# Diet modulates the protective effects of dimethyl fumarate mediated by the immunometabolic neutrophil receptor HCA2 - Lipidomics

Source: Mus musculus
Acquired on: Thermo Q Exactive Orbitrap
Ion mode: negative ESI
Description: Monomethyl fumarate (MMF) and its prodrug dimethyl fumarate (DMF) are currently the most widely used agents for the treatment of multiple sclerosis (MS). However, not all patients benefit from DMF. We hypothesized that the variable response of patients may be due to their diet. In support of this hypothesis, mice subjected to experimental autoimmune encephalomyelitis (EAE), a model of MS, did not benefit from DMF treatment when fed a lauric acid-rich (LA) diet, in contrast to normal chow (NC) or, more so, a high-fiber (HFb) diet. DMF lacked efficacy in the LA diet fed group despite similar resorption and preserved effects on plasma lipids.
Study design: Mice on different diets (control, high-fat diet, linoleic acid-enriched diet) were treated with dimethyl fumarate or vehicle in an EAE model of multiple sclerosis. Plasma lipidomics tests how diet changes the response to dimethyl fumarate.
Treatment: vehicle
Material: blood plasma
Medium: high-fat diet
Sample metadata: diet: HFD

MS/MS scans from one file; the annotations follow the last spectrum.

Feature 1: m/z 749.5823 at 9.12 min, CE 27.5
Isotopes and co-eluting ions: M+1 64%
689.560: 100 (C38H78N2O6P- loss of C2H4O2); 168.044: 40 (C4H11NO4P-); 78.960: 11 (O3P-); 91.978: 8; 91.972: 7; 304.235: 5; 130.149: 5; 721.129: 4; 230.835: 4; 368.204: 4; 200.158: 4; 136.909: 3
Feature 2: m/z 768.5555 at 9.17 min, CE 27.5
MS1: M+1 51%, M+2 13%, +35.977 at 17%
279.233: 100 (C18H31O2-); 281.249: 40 (C18H33O2-); 288.293: 7 (C17H38NO2-); 289.297: 5; 168.044: 3; 241.218: 3; 506.325: 2; 224.070: 2
Feature 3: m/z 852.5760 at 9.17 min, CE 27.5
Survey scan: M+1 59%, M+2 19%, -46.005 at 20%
303.233: 100 (C20H31O2-); 281.249: 44 (C18H33O2-); 506.327: 8 (C25H49NO7P-); 259.243: 7 (C19H31-); 168.045: 4 (C11H6NO-); 792.554: 4 (C45H79NO8P- loss of C2H4O2); 224.070: 3; 205.196: 3; 91.978: 2
Feature 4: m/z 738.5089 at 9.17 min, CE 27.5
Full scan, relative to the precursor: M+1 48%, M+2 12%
303.233: 100 (C20H31O2-); 255.233: 56 (C16H31O2-); 259.243: 10 (C19H31-); 452.279: 7 (C21H43NO7P-); 140.013: 6 (C2H7NO4P-); 196.039: 5 (C5H11NO5P-); 91.975: 4
Feature 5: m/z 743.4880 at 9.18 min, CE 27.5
279.233: 100 (C18H31O2-); 280.237: 76; 255.233: 36 (C16H31O2-); 256.237: 25; 168.044: 5; 481.314: 4; 224.069: 3; 91.976: 3; 480.309: 2; 78.959: 2
Feature 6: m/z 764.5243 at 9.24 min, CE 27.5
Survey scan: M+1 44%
303.233: 100 (C20H31O2-); 281.248: 49 (C18H33O2-); 91.976: 47; 259.244: 9 (C19H31-); 478.290: 5; 669.580: 4; 646.695: 4; 231.078: 4; 135.846: 4; 140.013: 3; 65.992: 3
Feature 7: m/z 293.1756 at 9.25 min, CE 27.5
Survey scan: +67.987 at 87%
236.105: 100; 193.160: 79 (C13H21O- loss of C4H4O3); 221.155: 75 (C14H21O2- loss of C3H4O2); 249.187: 58 (C16H25O2- loss of CO2); 293.177: 31 (precursor); 91.977: 28; 155.981: 18; 262.709: 18; 168.156: 17
Feature 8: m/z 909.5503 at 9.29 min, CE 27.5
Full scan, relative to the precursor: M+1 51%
241.013: 100; 283.265: 84 (C18H35O2-); 909.558: 71 (precursor); 91.978: 62; 327.235: 53 (C22H31O2-); 718.134: 32; 588.053: 30; 152.997: 29 (C3H6O5P-)
Feature 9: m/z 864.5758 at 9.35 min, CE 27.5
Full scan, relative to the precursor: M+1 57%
91.976: 100; 269.249: 75 (C17H33O2-); 327.233: 72; 283.244: 31 (C21H31-); 419.142: 8; 448.482: 8; 119.973: 8; 104.085: 8; 194.918: 7
Feature 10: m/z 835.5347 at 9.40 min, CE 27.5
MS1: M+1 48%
255.233: 100 (C16H31O2-); 281.248: 74 (C18H33O2-); 241.012: 69 (C6H10O8P-); 91.976: 64; 835.537: 63 (precursor); 391.227: 33; 152.997: 29 (C3H6O5P-); 553.277: 22 (C25H46O11P-); 774.922: 17; 541.966: 15; 287.978: 14; 269.183: 14; 362.410: 13; 376.137: 12; 352.244: 12; 373.865: 12
Feature 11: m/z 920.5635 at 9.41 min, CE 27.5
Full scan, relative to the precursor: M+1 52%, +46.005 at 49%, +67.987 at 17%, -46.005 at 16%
112.987: 100; 91.976: 93; 453.751: 22; 396.965: 22; 680.065: 21; 272.165: 20; 250.010: 20 (C5H10NNaO7P-); 337.865: 18; 96.972: 17
Feature 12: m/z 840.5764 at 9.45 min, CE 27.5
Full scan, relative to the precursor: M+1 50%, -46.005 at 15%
303.233: 100 (C20H31O2-); 269.249: 43 (C17H33O2-); 259.243: 8 (C19H31-); 494.324: 7 (C24H49NO7P-); 780.555: 5 (C44H79NO8P- loss of C2H4O2); 91.975: 5; 168.044: 4; 224.071: 3; 205.197: 2; 269.278: 2

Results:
1 (749.5823): Fragments are those of a sphingomyelin. Mass fits SM 34:0;O2, C39H81N2O6P, as [M+HCOO]-.
2 (768.5555): Ion C43H79NO8P-, likely [M-H]- of C43H80NO8P; structure open. Class: Glycerophospholipids.
Possible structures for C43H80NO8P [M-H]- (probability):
- PE-NMe2(18:2(9Z,12Z)/18:1(9Z)), CCCCCC=CCC=CCCCCCCCC(=O)OCC(COP(=O)(O)OCCN(C)C)OC(=O)CCCCCCCC=CCCCCCCCC 0.14
- PE-NMe2(18:1(9Z)/18:2(9Z,12Z)), CCCCCC=CCC=CCCCCCCCC(=O)OC(COC(=O)CCCCCCCC=CCCCCCCCC)COP(=O)(O)OCCN(C)C 0.03
- none of these 0.83
3 (852.5760): Level 3: PC 18:1_20:4 | C46H82NO8P | [M+HCOO]-.
4 (738.5089): PE 16:0_20:4, C41H74NO8P, [M-H]-; phosphatidylethanolamine by its class-specific fragments.
5 (743.4880): Ion formula C40H72O10P-; adduct and structure open.
6 (764.5243): PE 18:1_20:4, C43H76NO8P, [M-H]-; phosphatidylethanolamine by its class-specific fragments.
7 (293.1756): Ion formula C17H25O4-; adduct and structure open.
8 (909.5503): phosphatidylinositol; PI 18:0_22:6; C49H83O13P; [M-H]-. Chain lengths come from the fragments; sn-positions and double-bond positions are open.
9 (864.5758): Ion formula probably C48H83NO10P-.
10 (835.5347): Head-group and chain ions give phosphatidylinositol: PI 16:0_18:1, C43H81O13P, [M-H]-. Double-bond positions are not determined.
11 (920.5635): Ion formula C48H84NNaO12P-; adduct and structure open. This ion alone may not settle the call.
12 (840.5764): phosphatidylcholine; PC 17:0_20:4; C45H82NO8P; [M+HCOO]-. Double-bond positions are not determined.
